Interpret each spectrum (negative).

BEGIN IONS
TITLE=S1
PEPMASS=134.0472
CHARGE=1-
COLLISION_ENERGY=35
65.014 27 C3HN2- loss of C2H3N3
68.025 9
80.965 9
92.025 111 C4H2N3- loss of CH2N2
107.036 357 C4H3N4- loss of HCN
116.920 11
134.047 999 C5H4N5- precursor
END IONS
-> C5H5N5, seen as [M-H]-; assigned to Adenine, Nc1nc[nH]c2ncnc1-2. (p = 0.95). Elutes at 0.2 min.
Candidates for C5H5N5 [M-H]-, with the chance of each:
- 95% Adenine, Nc1nc[nH]c2ncnc1-2
- 5% not listed

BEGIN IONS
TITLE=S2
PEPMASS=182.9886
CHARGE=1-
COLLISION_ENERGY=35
59.014 16
61.988 59
68.995 999 CF3- loss of C2HF3O2
87.009 17
109.016 36
112.985 890 C2F3O2- loss of CHF3
123.008 18
138.936 11
153.006 13
172.195 12
178.189 12
END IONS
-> Composition C3HF6O2-; not identified further. Likely class: Organooxygen compounds. (p = 0.99). Elutes at 0.4 min.

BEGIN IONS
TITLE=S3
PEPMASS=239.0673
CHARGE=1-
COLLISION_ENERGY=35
116.928 107
123.032 22
142.925 33
150.056 21 C8H8NO2- loss of C2H3NO3
151.076 36 C9H11O2- loss of CN2O3
177.043 49 C9H7NO3-•
179.071 31
194.046 23 C9H8NO4- loss of CH3NO
194.905 94
195.138 24
207.040 334 C9H7N2O4- loss of CH4O
209.069 26
223.028 28
239.067 999 C10H11N2O5- precursor
END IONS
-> C10H11N2O5-; most likely C10H12N2O5 as [M-H]-. No structure assigned. (p = 1.00). Elutes at 0.7 min.
Candidates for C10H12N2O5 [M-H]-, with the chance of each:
- 49% Dinoterb, CC(C)(C)c1cc([N+](=O)[O-])cc([N+](=O)[O-])c1O
- 12% 4-tert-butyl-2,6-dinitrophenol, CC(C)(C)c1cc([N+](=O)[O-])c(O)c([N+](=O)[O-])c1
- 6% Dinoseb, CCC(C)c1cc([N+](=O)[O-])cc([N+](=O)[O-])c1O
- 33% not listed

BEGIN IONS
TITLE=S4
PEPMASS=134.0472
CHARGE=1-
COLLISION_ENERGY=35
65.014 35 C3HN2- loss of C2H3N3
68.025 14
80.025 5 C3H2N3- loss of C2H2N2
80.965 6
92.025 112 C4H2N3- loss of CH2N2
93.009 19
100.926 14
101.933 30
107.036 356 C4H3N4- loss of HCN
116.920 65
134.047 999 C5H4N5- precursor
END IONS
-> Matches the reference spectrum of Adenine. Formula C5H5N5, ion [M-H]-, structure Nc1ncnc2[nH]cnc12. Belongs to Organoheterocyclic compounds / Imidazopyrimidines. Elutes at 1.1 min.

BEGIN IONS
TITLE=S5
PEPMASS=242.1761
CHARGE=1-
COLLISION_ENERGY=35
59.014 37 C2H3O2- loss of C11H21NO
61.988 29
127.970 11
181.159 287 C12H21O- loss of CH3NO2
198.113 10
198.186 18
202.073 10
224.027 33
224.165 54 C13H22NO2- loss of H2O
225.149 465 C13H21O3- loss of NH3
242.176 999 C13H24NO3- precursor
END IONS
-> C13H24NO3-; most likely C13H25NO3 as [M-H]-. No structure assigned. Likely class: Fatty Acyls. (p = 0.99). Elutes at 1.0 min.
Candidates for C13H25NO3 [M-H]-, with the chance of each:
- 17% 13-amino-13-oxotridecanoic acid, NC(=O)CCCCCCCCCCCC(=O)O (in silico)
- 83% not listed

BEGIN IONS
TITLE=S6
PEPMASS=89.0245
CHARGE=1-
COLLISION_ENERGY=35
58.971 78
59.014 625 C2H3O2- loss of CH2O
60.987 70
60.993 102 CHO3- loss of C2H4
89.024 999 C3H5O3- precursor
END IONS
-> C3H5O3-; most likely C3H6O3 as [M-H]-. No structure assigned. (p = 0.92). Elutes at 0.1 min.
Candidates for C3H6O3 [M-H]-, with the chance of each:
- 16% 3-hydroxypropionic acid, O=C(O)CCO
- 5% Methoxyacetic acid, COCC(=O)O
- 4% 2-(hydroxymethyl)oxiran-2-ol, OCC1(O)CO1
- 4% 2-methyloxirane-2,3-diol, CC1(O)OC1O
- 4% oxetane-2,2-diol, OC1(O)CCO1
- 67% not listed

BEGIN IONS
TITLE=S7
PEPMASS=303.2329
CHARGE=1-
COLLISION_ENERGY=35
59.013 89 C2H3O2-
71.014 7 C3H3O2-
79.957 6
83.050 10 C5H7O-
177.091 8 C11H13O2- loss of C9H18
177.165 5 C13H21- loss of C7H10O2
205.195 36 C15H25- loss of C5H6O2
231.211 10 C17H27- loss of C3H4O2
259.242 118 C19H31- loss of CO2
285.221 13 C20H29O- loss of H2O
303.232 999 C20H31O2- precursor
END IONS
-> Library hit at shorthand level: FA 20:4 | C20H32O2 | [M-H]-. (fatty acid). Elutes at 0.9 min.

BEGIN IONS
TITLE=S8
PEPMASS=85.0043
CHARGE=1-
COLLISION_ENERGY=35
57.993 64 CNO2- loss of HCN
63.893 6
68.001 11 C2N2O-•
69.077 5
85.004 999 C2HN2O2- precursor
END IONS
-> C2HN2O2-; most likely C2H2N2O2 as [M-H]-. No structure assigned. (p = 0.91). Elutes at 0.1 min.

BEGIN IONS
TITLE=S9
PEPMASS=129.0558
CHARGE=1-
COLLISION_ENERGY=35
55.019 126 C3H3O- loss of C3H6O2
57.034 999 C3H5O- loss of C3H4O2
58.029 237
59.014 989 C2H3O2- loss of C4H6O
60.009 568
81.034 244 C5H5O- loss of CH4O2
83.050 532 C5H7O- loss of CH2O2
85.029 992 C4H5O2- loss of C2H4O
85.066 328 C5H9O- loss of CO2
86.025 137
87.008 153 C3H3O3- loss of C3H6
101.024 123 C4H5O3- loss of C2H4
111.045 336 C6H7O2- loss of H2O
129.055 862 C6H9O3- precursor
END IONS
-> Composition C6H9O3-; not identified further. (p = 1.00). Elutes at 0.3 min.

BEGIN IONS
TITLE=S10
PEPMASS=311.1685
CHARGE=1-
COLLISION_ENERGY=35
79.957 7
119.050 7
170.004 18
183.012 494 C8H7O3S- loss of C9H20
184.020 13
197.028 15
198.036 6
225.059 7
239.075 7
311.168 999 C17H27O3S- precursor
END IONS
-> C17H27O3S-; most likely C17H28O3S as [M-H]-. No structure assigned. Likely class: Benzene and substituted derivatives. (p = 0.99). Elutes at 0.9 min.
Candidates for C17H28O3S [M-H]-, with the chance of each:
- 13% 4-undecan-3-ylbenzenesulfonic acid, CCCCCCCCC(CC)c1ccc(S(=O)(=O)O)cc1
- 11% 4-undecan-6-ylbenzenesulfonic acid, CCCCCC(CCCCC)c1ccc(S(=O)(=O)O)cc1
- 7% C11-LAS, CCCCCCC(CCCC)c1ccc(S(=O)(=O)O)cc1
- 7% 4-undecan-2-ylbenzenesulfonic acid, CCCCCCCCCC(C)c1ccc(S(=O)(=O)O)cc1
- 62% not listed

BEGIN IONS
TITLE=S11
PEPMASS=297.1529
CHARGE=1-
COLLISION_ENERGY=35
79.957 10
119.050 9
170.004 22
183.012 673 C8H7O3S- loss of C8H18
184.020 21
197.027 16
198.035 13
239.074 7
297.152 999 C16H25O3S- precursor
END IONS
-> C16H25O3S-; most likely C16H26O3S as [M-H]-. No structure assigned. Likely class: Benzene and substituted derivatives. (p = 1.00). Elutes at 0.9 min.
Candidates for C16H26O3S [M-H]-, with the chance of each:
- 9% 4-decan-3-ylbenzenesulfonic acid, CCCCCCCC(CC)c1ccc(S(=O)(=O)O)cc1
- 7% 4-decan-2-ylbenzenesulfonic acid, CCCCCCCCC(C)c1ccc(S(=O)(=O)O)cc1
- 5% 4-decylbenzenesulfonic acid, CCCCCCCCCCc1ccc(S(=O)(=O)O)cc1
- 4% 4-decan-5-ylbenzenesulfonic acid, CCCCCC(CCCC)c1ccc(S(=O)(=O)O)cc1
- 4% C10-LAS, CCCCCCC(CCC)c1ccc(S(=O)(=O)O)cc1
- 71% not listed

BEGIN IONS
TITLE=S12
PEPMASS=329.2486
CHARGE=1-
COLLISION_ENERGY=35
59.014 87 C2H3O2-
71.014 7 C3H3O2-
83.050 8 C5H7O-
121.102 5
135.117 6
177.164 6
179.180 8 C13H23- loss of C9H10O2
231.211 35 C17H27- loss of C5H6O2
251.201 12 C16H27O2- loss of C6H6
257.227 7 C19H29- loss of C3H4O2
285.258 160 C21H33- loss of CO2
311.237 10 C22H31O- loss of H2O
329.248 999 C22H33O2- precursor
END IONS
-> C22H33O2-; most likely C22H34O2 as [M-H]-. No structure assigned. Likely class: Fatty Acyls. (p = 0.99). Elutes at 0.9 min.

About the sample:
Source: Homo sapiens
Acquired on: Thermo Orbitrap Fusion Lumos Tribrid
Clinical group: leukemia
Material: pre-infusion CD19 CAR-T cells
Method: HILIC negative mode
Sample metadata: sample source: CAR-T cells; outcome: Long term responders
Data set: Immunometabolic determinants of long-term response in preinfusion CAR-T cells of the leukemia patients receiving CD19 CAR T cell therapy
